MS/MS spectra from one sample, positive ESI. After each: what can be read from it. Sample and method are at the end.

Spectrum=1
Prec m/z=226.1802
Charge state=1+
226.1802;100.0 (C13H24NO2+ (precursor))
180.1749;47.7 (C12H22N+)
163.1483;21.6 (C12H19+)
181.1588;10.9 (C12H21O+)
198.1855;10.2 (C12H24NO+)
83.0856;9.4 (C6H11+)
81.0699;8.2 (C6H9+)
95.0856;8.1 (C7H11+)
121.1012;7.9
107.0856;6.9 (C8H11+)
97.1012;6.8 (C7H13+)
166.1228;6.6 (C10H16NO+)
173.1327;6.0 (C13H17+)
207.9882;5.1
208.1326;5.0
111.0805;4.8 (C7H11O+)
180.1383;4.2 (C11H18NO+)
124.1121;4.2 (C8H14N+)
179.9937;3.9
138.1279;3.7 (C9H16N+)
93.0699;3.7 (C7H9+)
191.1429;3.2 (C13H19O+)
190.1589;3.1 (C13H20N+)
91.0543;3.0 (C7H7+)
208.1696;3.0 (C13H22NO+)
69.0700;2.8 (C5H9+)
109.1013;2.5 (C8H13+)
67.0544;2.5 (C5H7+)
100.0758;2.4 (C5H10NO+)
55.0545;2.3 (C4H7+)
57.0701;2.3 (C4H9+)
97.0648;2.1 (C6H9O+)
114.0914;2.1 (C6H12NO+)
167.1433;2.0 (C11H19O+)
110.0967;2.0 (C7H12N+)
71.0492;1.9
END
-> Composition C13H24NO2+; not identified further. Retention 15.6 min.

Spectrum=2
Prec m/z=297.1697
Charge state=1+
265.1438;100.0 (C15H21O4+)
297.1697;72.3 (C16H25O5+ (precursor))
219.1383;59.1 (C14H19O2+)
279.1593;42.6 (C16H23O4+)
165.1276;33.3 (C11H17O+)
201.1280;30.3 (C14H17O+)
237.1489;29.6 (C14H21O3+)
247.1338;21.5 (C15H19O3+)
261.1487;20.1 (C16H21O3+)
191.1434;19.6 (C13H19O+)
223.0719;18.0
173.1330;17.2 (C13H17+)
283.0308;15.6
121.1013;10.7
107.0856;10.6 (C8H11+)
69.0701;9.1 (C5H9+)
93.0700;9.0 (C7H9+)
95.0857;8.4 (C7H11+)
123.0807;8.2 (C8H11O+)
183.1171;7.9 (C14H15+)
109.1015;7.7 (C8H13+)
149.0967;7.6 (C10H13O+)
147.1169;7.1 (C11H15+)
159.1171;6.9 (C12H15+)
225.0437;6.5
145.1013;6.5 (C11H13+)
135.1170;6.1 (C10H15+)
250.0650;6.1
169.0866;6.0 (C9H13O3+)
279.1224;5.9
135.0806;5.9 (C9H11O+)
109.0650;5.8 (C7H9O+)
251.1654;5.8 (C15H23O3+)
163.1486;5.8 (C12H19+)
233.1172;5.5 (C14H17O3+)
165.1343;5.4
END
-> Likely formula C16H24O5 ([M+H]+, ion C16H25O5+). Retention 15.6 min.

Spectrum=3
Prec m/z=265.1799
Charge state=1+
265.1800;100.0 (C16H25O3+ (precursor))
247.1693;29.2 (C16H23O2+)
159.1171;19.0 (C12H15+)
161.0964;18.6 (C11H13O+)
247.1336;16.2
135.1169;16.0 (C10H15+)
177.1272;13.9 (C12H17O+)
153.1276;12.9 (C10H17O+)
143.0856;11.2 (C11H11+)
145.1012;9.6 (C11H13+)
149.1328;9.4 (C11H17+)
201.1637;9.0 (C15H21+)
133.1012;8.9 (C10H13+)
147.1169;8.9 (C11H15+)
205.1225;8.8 (C13H17O2+)
187.1118;8.8 (C13H15O+)
109.1012;8.7 (C8H13+)
229.1590;8.6 (C16H21O+)
105.0700;8.1 (C8H9+)
219.1383;8.1 (C14H19O2+)
95.0855;8.0 (C7H11+)
71.0492;7.8 (C4H7O+)
107.0855;7.6 (C8H11+)
81.0699;7.5 (C6H9+)
119.0855;7.4 (C9H11+)
217.1907;6.7
121.1012;6.5
187.1481;6.4 (C14H19+)
131.0858;6.3 (C10H11+)
135.0805;6.1 (C9H11O+)
163.1120;5.6 (C11H15O+)
93.0700;5.6 (C7H9+)
219.1746;5.5 (C15H23O+)
149.0964;5.3 (C10H13O+)
175.1119;5.2 (C12H15O+)
97.0651;5.2 (C6H9O+)
END
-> Composition C16H25O3+; not identified further. Retention 15.6 min.

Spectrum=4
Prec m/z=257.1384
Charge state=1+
225.1123;100.0 (C12H17O4+)
189.0911;44.4 (C12H13O2+)
161.0962;34.7 (C11H13O+)
109.0285;27.4 (C6H5O2+)
207.1017;26.3 (C12H15O3+)
133.1013;15.3 (C10H13+)
171.0806;14.8 (C12H11O+)
179.1067;14.8 (C11H15O2+)
107.0492;12.1 (C7H7O+)
111.0805;7.5 (C7H11O+)
193.1224;6.9 (C12H17O2+)
239.1281;6.4 (C13H19O4+)
97.0286;4.5 (C5H5O2+)
143.0856;4.1 (C11H11+)
97.0649;3.9
69.0700;3.6
95.0855;3.5
123.0442;3.4
119.0858;3.1
109.1013;3.0
145.0649;3.0
93.0700;2.8
105.0700;2.8
117.0699;2.5
67.0544;2.3
91.0543;2.3
221.1169;2.2
113.0598;2.2
151.1118;2.1
81.0699;2.0
END
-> Likely formula C13H20O5 ([M+H]+, ion C13H21O5+). Retention 15.7 min.

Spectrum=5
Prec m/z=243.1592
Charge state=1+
193.1225;100.0 (C12H17O2+)
135.0805;77.2
175.1118;51.1 (C12H15O+)
225.1487;38.5 (C13H21O3+)
211.1332;37.5 (C12H19O3+)
151.1118;30.9 (C10H15O+)
133.1012;22.8 (C10H13+)
107.0856;17.4 (C8H11+)
147.1169;15.5 (C11H15+)
179.1433;15.4 (C12H19O+)
183.1378;15.2 (C11H19O2+)
86.0964;15.1
123.1171;12.5 (C9H15+)
125.0963;12.5 (C8H13O+)
57.0702;12.2 (C4H9+)
165.1273;11.7 (C11H17O+)
207.1384;11.4 (C13H19O2+)
95.0856;10.4 (C7H11+)
93.0699;10.3 (C7H9+)
198.1489;10.2
157.1012;9.8 (C12H13+)
179.0703;9.4
201.1849;9.1
123.0806;9.0 (C8H11O+)
109.1012;8.1 (C8H13+)
109.0650;7.9 (C7H9O+)
151.0758;7.4
139.0756;7.4 (C8H11O2+)
165.0911;7.1 (C10H13O2+)
137.0963;6.3 (C9H13O+)
155.0700;6.2 (C8H11O3+)
99.0443;6.0 (C5H7O2+)
105.0698;5.9 (C8H9+)
111.0803;5.8 (C7H11O+)
225.0904;5.8
137.0597;5.8
END
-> Formula C13H22O4 ([M+H]+), rings plus double bonds: 3. No structure assigned. Retention 15.8 min.

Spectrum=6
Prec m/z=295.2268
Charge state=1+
277.2165;100.0 (C18H29O2+)
295.2261;47.2 (C18H31O3+ (precursor))
151.1120;23.1 (C10H15O+)
99.0806;20.9 (C6H11O+)
259.2058;19.0 (C18H27O+)
165.1275;18.3 (C11H17O+)
133.1013;18.2 (C10H13+)
109.1013;16.8 (C8H13+)
121.1012;16.7
125.0963;16.7 (C8H13O+)
107.0856;16.5 (C8H11+)
71.0857;16.3 (C5H11+)
111.0806;16.3 (C7H11O+)
95.0856;16.2 (C7H11+)
161.1327;16.1 (C12H17+)
147.1169;14.7 (C11H15+)
67.0545;14.1 (C5H7+)
163.1118;14.0 (C11H15O+)
93.0700;13.7 (C7H9+)
97.1012;13.6 (C7H13+)
189.1126;12.9
135.1170;12.2 (C10H15+)
179.1431;12.0 (C12H19O+)
83.0856;11.9 (C6H11+)
81.0700;11.4 (C6H9+)
139.1120;9.9 (C9H15O+)
241.1955;9.8 (C18H25+)
149.1328;9.7 (C11H17+)
69.0700;8.8 (C5H9+)
105.0700;8.7 (C8H9+)
145.1013;8.5 (C11H13+)
91.0543;8.4 (C7H7+)
159.1169;8.2 (C12H15+)
263.1758;8.2
97.0650;8.0 (C6H9O+)
173.1327;7.7
END
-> Composition C18H31O3+; not identified further. Retention 15.8 min.

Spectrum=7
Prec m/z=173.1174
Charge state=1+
109.1013;100.0 (C8H13+)
67.0544;24.3 (C5H7+)
173.1175;13.0 (C9H17O3+ (precursor))
127.1119;11.8 (C8H15O+)
95.0856;10.6 (C7H11+)
155.1068;6.5 (C9H15O2+)
137.0963;4.9 (C9H13O+)
81.0700;4.4 (C6H9+)
119.0857;3.7 (C9H11+)
83.0856;3.6 (C6H11+)
113.0598;3.3 (C6H9O2+)
71.0493;3.3 (C4H7O+)
69.0701;3.2 (C5H9+)
167.9721;2.3
155.0703;2.3
85.0649;2.2 (C5H9O+)
117.0912;2.1 (C6H13O2+)
149.9619;2.1
111.0807;2.0 (C7H11O+)
145.1015;2.0
END
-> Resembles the [M+H]+ spectrum of FA 9:2 (m/z 155.1067); the precursor differs by +H2O. Ion formula C9H17O3+. Probably water added: a hydrated form, or a less dehydrated ion of the same compound; the site is not known. The scaffold is a hypothesis. Retention 15.8 min.

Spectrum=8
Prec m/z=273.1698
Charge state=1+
241.1436;100.0 (C13H21O4+)
205.1226;64.0 (C13H17O2+)
215.0471;31.0
223.1332;29.6 (C13H19O3+)
187.1120;28.8 (C13H15O+)
273.1673;26.4 (C14H25O5+ (precursor))
121.0650;26.3 (C8H9O+)
159.1172;23.3 (C12H15+)
177.1275;20.2 (C12H17O+)
195.1381;13.3 (C12H19O2+)
169.1016;13.0 (C13H13+)
187.0157;12.6
175.0157;12.5
145.1014;9.7 (C11H13+)
113.0598;7.9 (C6H9O2+)
107.0493;7.9 (C7H7O+)
93.0700;7.3 (C7H9+)
149.1328;6.4 (C11H17+)
163.1120;6.4 (C11H15O+)
111.0442;6.2 (C6H7O2+)
91.0543;6.0 (C7H7+)
117.0700;5.7 (C9H9+)
95.0856;5.6 (C7H11+)
121.1014;5.5
255.1736;5.4
135.1171;4.9 (C10H15+)
109.1012;4.8 (C8H13+)
133.1017;4.6 (C10H13+)
81.0699;4.5 (C6H9+)
143.0858;4.5 (C11H11+)
153.1278;4.4 (C10H17O+)
215.0589;4.2
131.0856;4.1 (C10H11+)
141.0912;4.1 (C8H13O2+)
255.1019;4.1
107.0853;4.0 (C8H11+)
END
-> Likely formula C14H24O5 ([M+H]+, ion C14H25O5+). Retention 15.9 min.

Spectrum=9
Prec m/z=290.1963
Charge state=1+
241.1436;100.0 (C13H21O4+)
205.1227;43.7 (C13H17O2+)
223.1328;23.5 (C13H19O3+)
187.1120;23.0 (C13H15O+)
273.1699;14.1 (C14H25O5+)
177.1274;9.5 (C12H17O+)
121.0650;9.4 (C8H9O+)
255.1017;8.9
159.1171;8.3 (C12H15+)
113.0597;7.8 (C6H9O2+)
259.1542;7.5 (C13H23O5+)
195.1379;7.3 (C12H19O2+)
163.1121;5.5 (C11H15O+)
272.1647;5.5
169.1014;4.8
272.1277;4.5
255.1592;4.3 (C14H23O4+)
107.0496;4.2 (C7H7O+)
153.1273;4.2 (C10H17O+)
93.0700;4.0
201.9752;3.9
145.1016;3.6
160.1202;3.3
113.1051;3.2
END
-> Composition C14H28NO5+; not identified further. Retention 15.9 min.

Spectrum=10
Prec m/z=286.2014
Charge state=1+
233.1539;100.0 (C15H21O2+)
215.1433;36.0 (C15H19O+)
251.1646;12.8 (C15H23O3+)
163.0754;7.3
187.1485;5.3 (C14H19+)
177.0913;4.9
133.1013;4.9 (C10H13+)
197.1327;4.5 (C15H17+)
121.1014;4.5
165.0912;3.7
205.1592;3.3
175.1118;3.3
145.1015;2.9
123.1170;2.7
147.1171;2.4
269.9788;2.4
109.1013;2.3
119.0857;2.1
END
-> Likely formula C15H24O4 ([M+NH4]+, ion C15H28NO4+). Class: Prenol lipids. Retention 15.9 min.

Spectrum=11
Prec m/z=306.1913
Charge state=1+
243.1595;100.0 (C13H23O4+)
211.1330;87.4 (C12H19O3+)
203.1280;84.5 (C10H19O4+)
239.1279;68.0 (C13H19O4+)
225.1123;58.2 (C12H17O4+)
207.1017;42.3 (C12H15O3+)
179.1068;40.4 (C11H15O2+)
125.0964;35.4 (C8H13O+)
229.1439;34.8 (C12H21O4+)
288.1591;27.7
257.1388;26.0 (C13H21O5+)
161.0963;25.4 (C11H13O+)
133.1015;23.2 (C10H13+)
151.1118;23.2 (C10H15O+)
271.1543;20.1 (C14H23O5+)
189.1125;16.6 (C9H17O4+)
189.0909;16.6 (C12H13O2+)
197.1172;14.6 (C11H17O3+)
85.0285;12.3 (C4H5O2+)
153.0911;12.1 (C9H13O2+)
215.1281;10.1 (C11H19O4+)
135.0806;10.0 (C9H11O+)
97.1013;9.8 (C7H13+)
107.0855;9.1 (C8H11+)
208.0967;7.6 (C11H14NO3+)
171.1020;7.6 (C9H15O3+)
190.0860;7.2 (C11H12NO2+)
157.1226;6.3 (C9H17O2+)
91.0543;5.8 (C7H7+)
289.1641;4.9
81.0700;4.6 (C6H9+)
127.1119;4.2 (C8H15O+)
185.1177;4.1 (C10H17O3+)
113.0234;3.9
190.1302;3.8
134.0138;3.7
END
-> Likely formula C14H24O6 ([M+NH4]+, ion C14H28NO6+). Retention 15.9 min.

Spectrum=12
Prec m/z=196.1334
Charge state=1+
196.1334;100.0 (C11H18NO2+ (precursor))
151.1119;45.4 (C10H15O+)
164.0707;28.2
109.1013;9.2 (C8H13+)
178.1229;8.8 (C11H16NO+)
123.1169;6.7 (C9H15+)
138.0914;5.2 (C8H12NO+)
179.1069;3.9 (C11H15O2+)
107.0856;3.4 (C8H11+)
136.0758;2.9 (C8H10NO+)
93.0702;2.5 (C7H9+)
69.0700;2.5 (C5H9+)
161.0966;2.4 (C11H13O+)
149.9616;2.2
172.9777;2.1
178.1671;1.9
95.0855;1.9 (C7H11+)
81.0700;1.6
190.9881;1.6
135.1170;1.6
136.1202;1.5
136.0840;1.4
164.0427;1.4
167.9723;1.3
178.1310;1.2
133.1013;1.1
150.0914;1.0
123.0442;1.0
END
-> Composition C11H18NO2+; not identified further. Retention 16.0 min.

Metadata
Source given for the study: environmental samples
Run details: method: laboratory 24; material: algae extract; extract: PPL solid-phase extraction
Study: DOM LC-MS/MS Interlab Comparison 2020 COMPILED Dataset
